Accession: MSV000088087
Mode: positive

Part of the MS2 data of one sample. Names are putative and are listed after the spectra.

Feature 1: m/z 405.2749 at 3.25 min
> 30 %: m/z 405.2746 [precursor]
10–30 %: m/z 72.0810 [C4H10N+] / 270.1852 [C18H24NO+] / 73.0651 [C4H9O+] / 276.0688 / 90.0914 [C4H12NO+] / 149.1327 [C11H17+] / 122.0604 [C7H8NO+] / 89.0597 / 272.2007 [C18H26NO+]
≤ 10 %: m/z 133.0861 / 193.0323 / 88.0393 [C3H6NO2+] / 298.1806 / 108.0446 [C6H6NO+] / 96.0443 [C5H6NO+] / 322.0742 / 55.0547 [C4H7+] / 288.1955 [C18H26NO2+] / 81.0336 [C5H5O+] / 277.0529 / 387.2639 [C23H35N2O3+] / 371.1129 / 235.0422 / 73.0286 [C3H5O2+] / 137.0600 [C8H9O2+] / 271.1888 / 116.0708 [C5H10NO2+]
Feature 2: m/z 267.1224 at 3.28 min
> 30 %: m/z 267.1215 [precursor] / 207.1018 [C12H15O3+] / 165.0548 [C9H9O3+] / 149.0962 [C10H13O+] / 203.1071 [C13H15O2+]
10–30 %: m/z 231.1016 [C14H15O3+] / 221.1174 [C13H17O3+] / 101.0234 [C4H5O3+] / 249.1120 [C14H17O4+] / 189.0914 [C12H13O2+] / 153.0547 [C8H9O3+] / 211.0603 [C10H11O5+] / 208.1049 / 55.0183 [C3H3O+]
≤ 10 %: m/z 193.0504 [C10H9O4+] / 121.1015 [C9H13+] / 204.1102 / 205.1228 [C13H17O2+] / 81.0700 [C6H9+] / 123.0806 [C8H11O+] / 163.1117 [C11H15O+] / 147.0806 [C10H11O+] / 55.0547 [C4H7+] / 253.1180 / 232.1050 / 107.0856 [C8H11+] / 225.1234 / 151.0390 [C8H7O3+]
Feature 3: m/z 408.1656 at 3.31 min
> 30 %: m/z 355.1177 [C20H19O6+] / 313.1072 [C18H17O5+]
10–30 %: m/z 356.1209 / 151.0756 [C9H11O2+] / 123.0444 [C7H7O2+] / 149.0599 [C9H9O2+] / 275.2009
≤ 10 %: m/z 373.1282 [C20H21O7+] / 314.1108 / 137.0601 [C8H9O2+] / 86.0966 / 277.2163 / 89.0598 [C4H9O2+] / 72.0811 / 271.0966 [C16H15O4+] / 121.0651 [C8H9O+] / 93.0699 [C7H9+] / 107.0856 [C8H11+] / 81.0700 [C6H9+] / 133.0864 [C6H13O3+]
Feature 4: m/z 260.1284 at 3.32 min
> 30 %: m/z 260.1283 [precursor] / 189.0550 [C11H9O3+]
10–30 %: m/z 233.0558 / 123.0444 [C7H7O2+] / 72.0811 [C4H10N+] / 161.0598 [C10H9O2+] / 98.0601 [C5H8NO+] / 147.0444 [C9H7O2+]
≤ 10 %: m/z 190.0586 / 159.0556 / 138.0918 [C8H12NO+] / 70.0654 [C4H8N+] / 201.0547 [C12H9O3+] / 198.1492 / 227.1280 / 136.0759 [C8H10NO+] / 179.1432 / 95.0856 [C7H11+] / 149.0236 [C8H5O3+] / 173.0601 [C11H9O2+] / 125.0597 [C7H9O2+] / 205.0613 / 216.1018 [C13H14NO2+] / 109.0648 [C7H9O+] / 123.0804 [C8H11O+] / 203.1707 / 90.9765 / 193.0497
Feature 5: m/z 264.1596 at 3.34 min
> 30 %: m/z 72.0811 [C4H10N+] / 264.1594 [precursor]
10–30 %: m/z 165.0547 [C9H9O3+] / 98.0601 [C5H8NO+]
≤ 10 %: m/z 154.1226 [C9H16NO+] / 203.1069 [C13H15O2+] / 149.0599 [C9H9O2+] / 204.1102 / 223.0961 / 73.0844 / 193.0862 [C11H13O3+]
Feature 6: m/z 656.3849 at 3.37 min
> 30 %: m/z 89.0598 [C4H9O2+] / 133.0862 [C6H13O3+] / 137.0601 [C8H9O2+]
10–30 %: m/z 298.1077 [C17H16NO4+] / 87.0442 [C4H7O2+]
≤ 10 %: m/z 163.0754 [C10H11O2+] / 109.0287 [C6H5O2+] / 177.1127 [C8H17O4+] / 148.0762 / 90.0631 / 91.8883 / 181.0865 [C10H13O3+] / 347.1576 / 95.0492 [C6H7O+] / 254.1180 [C16H16NO2+] / 109.0649 [C7H9O+] / 409.1115 / 180.1018 [C10H14NO2+]
Feature 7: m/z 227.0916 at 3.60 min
> 30 %: m/z 140.0472 [C7H8O3+•] / 90.9767 / 155.0704 [C8H11O3+]
10–30 %: m/z 123.0442 [C7H7O2+] / 95.0492 [C6H7O+] / 181.0495 [C9H9O4+] / 121.1013 [C9H13+] / 184.0999
≤ 10 %: m/z 83.0857 [C6H11+] / 123.0806 [C8H11O+] / 151.0754 [C9H11O2+] / 141.0505 / 147.1170 / 95.0855 [C7H11+] / 151.1120 / 199.0605 [C9H11O5+] / 109.1014 [C8H13+] / 169.0864 [C9H13O3+] / 109.0652 [C7H9O+] / 163.9404 / 91.0541 [C7H7+] / 107.0858 [C8H11+] / 81.0700 [C6H9+] / 180.1389 / 163.1123 / 97.0651 [C6H9O+] / 158.9642
Feature 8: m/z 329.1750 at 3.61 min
> 30 %: m/z 329.1749 [precursor] / 147.0443 [C9H7O2+]
10–30 %: m/z 95.0856 [C7H11+] / 161.0597 [C10H9O2+] / 145.1013 [C11H13+] / 137.0603 [C8H9O2+] / 123.0444 [C7H7O2+] / 269.1528
≤ 10 %: m/z 135.0808 [C9H11O+] / 293.1544 [C20H21O2+] / 133.0649 [C9H9O+] / 267.1378 [C18H19O2+] / 109.0651 [C7H9O+] / 93.0697 [C7H9+] / 81.0703 [C6H9+] / 191.0346 [C10H7O4+] / 95.0491 [C6H7O+] / 109.1017 [C8H13+] / 265.1223 [C18H17O2+] / 249.0873 / 251.1436 [C18H19O+] / 213.1277 [C15H17O+] / 133.1016 [C10H13+] / 291.2469 / 81.0335 [C5H5O+] / 123.9925 / 119.0857 [C9H11+] / 240.2749
Feature 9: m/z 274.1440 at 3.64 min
> 30 %: m/z 189.0549 [C11H9O3+] / 274.1437 [precursor]
10–30 %: m/z 86.0965 [C5H12N+] / 123.0442 [C7H7O2+] / 161.0597 [C10H9O2+] / 190.0582 / 112.0758 [C6H10NO+] / 147.0443 [C9H7O2+] / 152.1072 [C9H14NO+]
≤ 10 %: m/z 171.0441 [C11H7O2+] / 69.0702 [C5H9+] / 133.0650 [C9H9O+] / 84.0809 [C5H10N+]
Feature 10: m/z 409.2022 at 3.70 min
> 30 %: m/z 147.0807 [C10H11O+] / 119.0858 [C9H11+] / 279.1743 [C20H23O+] / 277.1586 [C20H21O+] / 173.0964 [C12H13O+] / 278.1665 [C20H22O+•] / 289.1587 / 165.0911 [C10H13O2+] / 161.0961 [C11H13O+] / 171.0806 [C12H11O+] / 263.1428 [C19H19O+]
10–30 %: m/z 307.1689 [C21H23O2+] / 159.0806 [C11H11O+] / 121.1014 [C9H13+] / 109.1013 [C8H13+] / 185.0964 [C13H13O+] / 95.0856 [C7H11+] / 353.1749 [C22H25O4+] / 135.0808 / 325.1802 [C21H25O3+] / 371.1843 / 107.0856 [C8H11+] / 187.0758 / 335.1646 [C22H23O3+] / 121.0650 [C8H9O+] / 296.1772 / 213.1278 / 151.0758
Feature 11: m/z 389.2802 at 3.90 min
> 30 %: m/z 389.2799 [precursor] / 149.0235 [C8H5O3+]
10–30 %: m/z 57.0704 [C4H9+] / 272.2009 [C18H26NO+] / 333.2173 [C19H29N2O3+] / 71.0858 [C5H11+] / 270.1853 [C18H24NO+] / 108.0445 [C6H6NO+]
≤ 10 %: m/z 298.1802 / 167.0341 / 273.2045 / 371.2697 [C23H35N2O2+] / 280.1692 / 334.2205 / 271.1886 / 122.0604 [C7H8NO+] / 147.1169 [C11H15+] / 110.0602 [C6H8NO+] / 95.0856 [C7H11+]
Feature 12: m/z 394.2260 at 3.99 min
> 30 %: m/z 81.0701 [C6H9+] / 95.0856 [C7H11+] / 277.2164 / 359.1887 [C18H31O5S+] / 109.1014 [C8H13+] / 67.0546 [C5H7+] / 279.2319 / 93.0700 [C7H9+] / 121.1014 [C9H13+] / 123.1171 [C9H15+] / 149.1328 [C11H17+] / 107.0858 [C8H11+] / 135.1171 [C10H15+] / 69.0702 [C5H9+]
10–30 %: m/z 119.0858 [C9H11+] / 173.1175 [C9H17O3+] / 83.0856 [C6H11+] / 147.1171 [C11H15+] / 161.1327 [C12H17+] / 360.1917 / 97.1013 [C7H13+] / 155.1067 [C9H15O2+] / 125.0963 [C8H13O+] / 105.0703 [C8H9+] / 79.0546 [C6H7+] / 137.1332 [C10H17+] / 137.0967 [C9H13O+] / 295.2271 [C18H31O3+]
Feature 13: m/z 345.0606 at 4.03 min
> 30 %: m/z 345.0606 [precursor] / 330.0371 [C16H10O8+•]
≤ 10 %: m/z 331.0408 / 107.0492 [C7H7O+]
Feature 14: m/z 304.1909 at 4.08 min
> 30 %: m/z 304.1912 [precursor] / 86.0965 [C5H12N+] / 123.0443 [C7H7O2+]
10–30 %: m/z 90.9767 / 112.0758 [C6H10NO+]
≤ 10 %: m/z 81.0701 [C6H9+] / 124.0478 / 180.1025 [C10H14NO2+] / 69.0703 [C5H9+] / 243.1496 / 240.1960 / 95.0857 [C7H11+] / 182.1546 [C11H20NO+] / 87.1000 / 287.1397 / 84.0810 [C5H10N+] / 201.0918 [C13H13O2+] / 149.1326 [C11H17+] / 244.1534 / 83.0858 [C6H11+] / 124.0761 [C7H10NO+] / 245.1292
Feature 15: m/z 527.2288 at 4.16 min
> 30 %: m/z 105.0336 [C7H5O+]
10–30 %: m/z 133.0651 [C9H9O+] / 105.0700 [C8H9+] / 151.0756 [C9H11O2+] / 121.0650 [C8H9O+] / 107.0857 [C8H11+] / 149.0960 [C10H13O+] / 93.0699 [C7H9+] / 137.0966 [C9H13O+] / 121.1014 [C9H13+] / 147.0808 [C10H11O+]
≤ 10 %: m/z 95.0491 [C6H7O+] / 119.0857 [C9H11+] / 109.0649 [C7H9O+] / 95.0856 [C7H11+] / 123.0806 [C8H11O+] / 159.0801 [C11H11O+] / 106.0372 / 345.1693 [C20H25O5+] / 211.1123 [C15H15O+] / 213.1275 [C15H17O+] / 149.0598 [C9H9O2+] / 81.0701 [C6H9+] / 263.1435 [C19H19O+] / 133.1016 [C10H13+] / 161.0962 [C11H13O+] / 199.1125 [C14H15O+] / 175.0759 [C11H11O2+]
Feature 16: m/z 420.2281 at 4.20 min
> 30 %: m/z 295.1442 [C18H19N2O2+] / 166.0864 [C9H12NO2+] / 130.0655 [C9H8N+]
10–30 %: m/z 296.1475 / 180.1022 [C10H14NO2+] / 291.1703 [C16H23N2O3+]
≤ 10 %: m/z 303.1703 [C17H23N2O3+] / 167.0898
Feature 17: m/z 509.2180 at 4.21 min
> 30 %: m/z 105.0337 [C7H5O+]
10–30 %: m/z 105.0700 [C8H9+] / 159.0806 [C11H11O+] / 263.1427 [C19H19O+] / 133.0651 [C9H9O+] / 121.0649 [C8H9O+] / 81.0701 [C6H9+] / 281.1537 [C19H21O2+] / 109.1014 [C8H13+] / 161.0963 [C11H13O+] / 95.0491 [C6H7O+] / 131.0859 [C10H11+] / 109.0651 [C7H9O+] / 119.0858 [C9H11+] / 149.0963 [C10H13O+] / 143.0859 [C11H11+] / 107.0857 [C8H11+] / 157.1012 [C12H13+] / 135.0809 [C9H11O+] / 145.1017 [C11H13+] / 121.1013 [C9H13+] / 133.1015 [C10H13+] / 93.0700 [C7H9+] / 248.1207 [C18H16O+•] / 221.1326 [C17H17+]
≤ 10 %: m/z 193.1021 [C15H13+] / 165.0914 [C10H13O2+] / 169.1015 [C13H13+]
Feature 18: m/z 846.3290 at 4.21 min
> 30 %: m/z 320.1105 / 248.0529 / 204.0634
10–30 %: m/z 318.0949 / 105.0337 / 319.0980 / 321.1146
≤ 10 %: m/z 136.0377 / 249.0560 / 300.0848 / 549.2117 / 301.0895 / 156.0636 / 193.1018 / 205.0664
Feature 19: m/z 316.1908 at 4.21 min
> 30 %: m/z 316.1907 [precursor]
10–30 %: m/z 72.0810 [C4H10N+] / 123.0441 [C7H7O2+] / 98.0601 [C5H8NO+] / 256.2637
≤ 10 %: m/z 194.1180 [C11H16NO2+] / 227.1069 [C15H15O2+] / 149.0599 [C9H9O2+] / 88.0758 [C4H10NO+] / 107.0856 [C8H11+] / 281.1542 [C19H21O2+] / 95.0857 [C7H11+] / 109.1014 [C8H13+] / 113.0600 [C6H9O2+] / 221.7523 / 74.0966 [C4H12N+] / 292.8658 / 139.0757 [C8H11O2+] / 163.0759 [C10H11O2+] / 216.2272 / 138.9871 / 237.9747 / 55.0547 [C4H7+] / 111.0443 [C6H7O2+] / 52.0535 / 70.0588 / 79.0548 [C6H7+]
Feature 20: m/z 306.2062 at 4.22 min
> 30 %: m/z 306.2064 [precursor] / 86.0965 [C5H12N+]
≤ 10 %: m/z 112.0758 [C6H10NO+] / 121.0286 [C7H5O2+] / 87.0999 / 69.0703 [C5H9+] / 213.0551 / 107.0492 [C7H7O+] / 81.0700 [C6H9+] / 107.0855 [C8H11+] / 227.1064 / 83.0857 [C6H11+]
Feature 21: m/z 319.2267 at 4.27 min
> 30 %: m/z 301.2164 [C20H29O2+] / 107.0857 [C8H11+] / 165.0910 / 145.1015 [C11H13+] / 95.0855 [C7H11+] / 93.0700 [C7H9+] / 133.1015 [C10H13+] / 81.0700 [C6H9+]
10–30 %: m/z 302.2205 / 121.1014 [C9H13+] / 159.1167 [C12H15+] / 135.1170 [C10H15+] / 283.2059 [C20H27O+] / 163.1119 [C11H15O+] / 119.0858 [C9H11+] / 109.1013 [C8H13+] / 175.1122 [C12H15O+] / 80.0497 / 149.0961 [C10H13O+] / 69.0702 [C5H9+] / 105.0701 [C8H9+] / 97.0648 [C6H9O+] / 161.1327 [C12H17+] / 147.1171 [C11H15+] / 123.0806 [C8H11O+] / 173.1327 [C13H17+] / 319.2267 [precursor] / 131.0860 [C10H11+]
Feature 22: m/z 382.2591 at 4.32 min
> 30 %: m/z 319.1904 [C19H27O4+] / 165.0911 [C10H13O2+] / 301.1800 [C19H25O3+]
10–30 %: m/z 320.1941 / 101.0599 [C5H9O2+] / 283.1696 [C19H23O2+] / 301.2159 [C20H29O2+] / 203.1073 [C13H15O2+] / 81.0701 [C6H9+] / 302.1835 / 177.0911 [C11H13O2+] / 95.0855 [C7H11+] / 91.8874 / 149.0965 [C10H13O+] / 187.1488 [C14H19+] / 109.1014 [C8H13+]
≤ 10 %: m/z 147.1172 [C11H15+] / 91.8899 / 145.1016 [C11H13+] / 133.1016 [C10H13+] / 159.1174 [C12H15+] / 107.0855 [C8H11+] / 365.1583 / 225.1601 / 347.2198 / 105.0701 [C8H9+] / 273.1489 / 93.0701 [C7H9+]

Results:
1 (405.2749): Ion C23H37N2O4+, likely [M+H]+ of C23H36N2O4; structure open. Class: Steroids and steroid derivatives. Estimated probability 0.91.
2 (267.1224): Tentative composition C14H19O5+. Estimated probability 0.79.
3 (408.1656): Ion formula C20H26NO8+; adduct and structure open.
Structure candidates for C20H22O8 [M+NH4]+, most likely first: COc1cc(CCC(=O)O)cc(-c2cc(CCC(=O)O)cc(OC)c2O)c1O: 43%; COc1ccc(-c2c(C(=O)O)cc(OC)c(OC)c2OC)c(CCC(=O)O)c1: 5%; something else: 52%
4 (260.1284): Ion C15H18NO3+, likely [M+H]+ of C15H17NO3; structure open.
Structure candidates for C15H17NO3 [M+H]+, most likely first: O=C(C=CC=Cc1ccc(O)c(O)c1)N1CCCC1 (in silico): 23%; something else: 77%
5 (264.1596): Ion formula C15H22NO3+; adduct and structure open.
6 (656.3849): Ion formula C30H58NO14+; adduct and structure open. Class: Phenol ethers.
7 (227.0916): Ion C11H15O5+, likely [M+H]+ of C11H14O5; structure open. Class: Benzene and substituted derivatives.
Structure candidates for C11H14O5 [M+H]+, most likely first: ethyl 4-hydroxy-3,5-dimethoxybenzoate, CCOC(=O)c1cc(OC)c(O)c(OC)c1: 48%; something else: 52%
8 (329.1750): Ion formula C20H25O4+; adduct and structure open.
9 (274.1440): Ion formula C16H20NO3+; adduct and structure open. Class: Piperidines.
10 (409.2022): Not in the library, but it fragments like Dexamethasone (CC1CC2C3CC=C4CC(=O)C=CC4(C)C3(F)C(O)CC2(C)C1(O)C(=O)CO) offset by +15.9949 = +O. Formula C22H29FO6, [M+H]+. The formula is firmer than the structure.
11 (389.2802): Ion formula C23H37N2O3+; adduct and structure open. Class: Steroids and steroid derivatives.
12 (394.2260): Ion C18H36NO6S+, likely [M+NH4]+ of C18H32O6S; structure open. Class: Fatty Acyls. Estimated probability 0.91.
13 (345.0606): Ion C17H13O8+, likely [M+H]+ of C17H12O8; structure open. Class: Flavonoids. Estimated probability 0.92.
14 (304.1909): Ion formula C18H26NO3+; adduct and structure open. Estimated probability 0.99.
15 (527.2288): Ion formula C29H35O9+; adduct and structure open.
16 (420.2281): Tentative composition C25H30N3O3+.
17 (509.2180): Tentative composition C29H33O8+. This ion alone may not settle the call. Estimated probability 0.66.
18 (846.3290): No annotation.
19 (316.1908): Ion formula C19H26NO3+; adduct and structure open. Estimated probability 0.97.
20 (306.2062): Ion C18H28NO3+, likely [M+H]+ of C18H27NO3; structure open. Class: Piperidines.
Structure candidates for C18H27NO3 [M+H]+, most likely first: O=C(CCCCCCc1ccc(O)c(O)c1)N1CCCCC1 (in silico): 23%; something else: 77%
21 (319.2267): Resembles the [M+H-2H2O]+ spectrum of FA 18:2;O3 (m/z 293.2111); the precursor differs by +C2H2. Ion formula C20H31O3+. The scaffold is a hypothesis.
22 (382.2591): Ion C21H36NO5+, likely [M+NH4]+ of C21H32O5; structure open. Class: Benzopyrans. Estimated probability 0.95.
